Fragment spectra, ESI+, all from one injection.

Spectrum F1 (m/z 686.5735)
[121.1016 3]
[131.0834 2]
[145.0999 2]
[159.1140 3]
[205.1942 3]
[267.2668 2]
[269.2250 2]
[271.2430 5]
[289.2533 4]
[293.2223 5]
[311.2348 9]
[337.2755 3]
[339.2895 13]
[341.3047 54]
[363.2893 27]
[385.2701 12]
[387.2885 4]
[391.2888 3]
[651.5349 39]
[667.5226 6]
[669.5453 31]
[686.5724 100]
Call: DG 40:6, C43H72O5, [M+NH4]+; diacylglycerol by its class-specific fragments. Retention time: 7.9 min.
Assigned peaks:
- 121.1016 C9H13+
- 205.1942 C15H25+
- 269.2250 C20H29+
- 271.2430 C20H31+
- 289.2533 C20H33O+
- 311.2348 C22H31O+
- 339.2895 C21H39O3+
- 341.3047 C21H41O3+
- 363.2893 C23H39O3+
- 385.2701 C25H37O3+
- 387.2885 C25H39O3+
- 651.5349 C43H71O4+ (loss of H2O + NH3)
- 669.5453 C43H73O5+ (loss of NH3)
- 686.5724 C43H76NO5+ (precursor)

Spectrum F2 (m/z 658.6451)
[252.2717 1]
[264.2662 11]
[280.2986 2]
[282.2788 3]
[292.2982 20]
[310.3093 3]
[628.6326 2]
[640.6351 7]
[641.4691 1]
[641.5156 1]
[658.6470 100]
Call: C44H84NO2+; most likely C44H85NO3 as [M+H-H2O]+. No structure assigned. Likely class: Sphingolipids. Estimated probability 0.98. Retention time: 8.1 min.
Assigned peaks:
- 264.2662 C18H34N+
- 280.2986 C19H38N+
- 282.2788 C18H36NO+
- 292.2982 C20H38N+
- 310.3093 C20H40NO+
- 640.6351 C44H82NO+ (loss of H2O)
- 658.6470 C44H84NO2+ (precursor)

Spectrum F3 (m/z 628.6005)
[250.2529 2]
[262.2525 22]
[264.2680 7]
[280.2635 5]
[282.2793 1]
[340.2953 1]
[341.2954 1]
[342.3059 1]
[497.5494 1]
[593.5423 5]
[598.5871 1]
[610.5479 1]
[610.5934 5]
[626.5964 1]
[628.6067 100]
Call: The ion is C42H78NO2+. Estimated probability 0.99. Retention time: 8.2 min.
Assigned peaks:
- 250.2529 C17H32N+
- 262.2525 C18H32N+
- 264.2680 C18H34N+
- 280.2635 C18H34NO+
- 610.5934 C42H76NO+ (loss of H2O)
- 628.6067 C42H78NO2+ (precursor)

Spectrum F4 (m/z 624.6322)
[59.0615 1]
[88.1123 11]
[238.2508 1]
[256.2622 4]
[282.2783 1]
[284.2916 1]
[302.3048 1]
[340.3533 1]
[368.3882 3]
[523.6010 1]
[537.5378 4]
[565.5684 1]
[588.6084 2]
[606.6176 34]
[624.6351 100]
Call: Level 3: C40H81NO3 | [M+H]+ | Cer 40:0;O2 or isomer. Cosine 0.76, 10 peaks. Retention time: 8.7 min.
Assigned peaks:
- 238.2508 C16H32N+
- 256.2622 C16H34NO+
- 302.3048 C18H40NO2+
- 368.3882 C24H50NO+
- 588.6084 C40H78NO+ (loss of 2 H2O)
- 606.6176 C40H80NO2+ (loss of H2O)
- 624.6351 C40H82NO3+ (precursor)

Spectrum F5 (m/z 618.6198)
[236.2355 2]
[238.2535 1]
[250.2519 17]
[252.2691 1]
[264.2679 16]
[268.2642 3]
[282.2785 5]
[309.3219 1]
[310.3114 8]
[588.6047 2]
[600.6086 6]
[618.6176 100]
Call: The ion is C41H80NO2+. Likely class: Sphingolipids. Estimated probability 1.00. Retention time: 8.7 min.
Assigned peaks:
- 236.2355 C16H30N+
- 238.2535 C16H32N+
- 250.2519 C17H32N+
- 252.2691 C17H34N+
- 264.2679 C18H34N+
- 268.2642 C17H34NO+
- 282.2785 C18H36NO+
- 310.3114 C20H40NO+
- 588.6047 C40H78NO+ (loss of CH2O)
- 600.6086 C41H78NO+ (loss of H2O)
- 618.6176 C41H80NO2+ (precursor)

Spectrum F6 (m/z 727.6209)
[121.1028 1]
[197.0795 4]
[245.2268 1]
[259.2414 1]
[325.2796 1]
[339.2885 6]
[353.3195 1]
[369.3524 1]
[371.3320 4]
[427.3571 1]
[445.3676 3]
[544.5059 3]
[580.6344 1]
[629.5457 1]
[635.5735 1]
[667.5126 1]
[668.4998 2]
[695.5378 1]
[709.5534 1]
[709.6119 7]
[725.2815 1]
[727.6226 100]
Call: Tentative composition C47H83O5+. Retention time: 8.8 min.
Assigned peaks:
- 197.0795 C10H13O4+
- 245.2268 C18H29+
- 259.2414 C19H31+
- 339.2885 C21H39O3+
- 353.3195 C26H41+
- 369.3524 C27H45+
- 371.3320 C26H43O+
- 427.3571 C29H47O2+
- 445.3676 C29H49O3+
- 629.5457 C41H73O4+ (loss of C6H10O)
- 635.5735 C44H75O2+ (loss of C3H8O3)
- 709.6119 C47H81O4+ (loss of H2O)
- 727.6226 C47H83O5+ (precursor)

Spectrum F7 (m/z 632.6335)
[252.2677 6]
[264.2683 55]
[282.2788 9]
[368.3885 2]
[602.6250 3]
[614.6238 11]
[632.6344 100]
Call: The ion is C42H82NO2+. Estimated probability 1.00. Retention time: 8.9 min.
Assigned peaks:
- 252.2677 C17H34N+
- 264.2683 C18H34N+
- 282.2788 C18H36NO+
- 602.6250 C41H80NO+ (loss of CH2O)
- 614.6238 C42H80NO+ (loss of H2O)
- 632.6344 C42H82NO2+ (precursor)

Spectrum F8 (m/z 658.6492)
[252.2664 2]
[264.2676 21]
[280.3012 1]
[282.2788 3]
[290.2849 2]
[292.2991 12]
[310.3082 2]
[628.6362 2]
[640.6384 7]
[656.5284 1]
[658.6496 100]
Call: The ion is C44H84NO2+. Likely class: Sphingolipids. Estimated probability 1.00. Retention time: 8.9 min.
Assigned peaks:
- 252.2664 C17H34N+
- 264.2676 C18H34N+
- 280.3012 C19H38N+
- 282.2788 C18H36NO+
- 290.2849 C20H36N+
- 292.2991 C20H38N+
- 310.3082 C20H40NO+
- 628.6362 C43H82NO+ (loss of CH2O)
- 640.6384 C44H82NO+ (loss of H2O)
- 658.6496 C44H84NO2+ (precursor)

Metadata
Source: Homo sapiens
Medium: delipidated serum DMEM
Genotype: GCKR knockdown
Dose: 200 uM
Strain: Huh7 Lok cell line
Treatment: oleic acid
Time: 24 h
Method: QTOF positive mode
Material: cells
Study: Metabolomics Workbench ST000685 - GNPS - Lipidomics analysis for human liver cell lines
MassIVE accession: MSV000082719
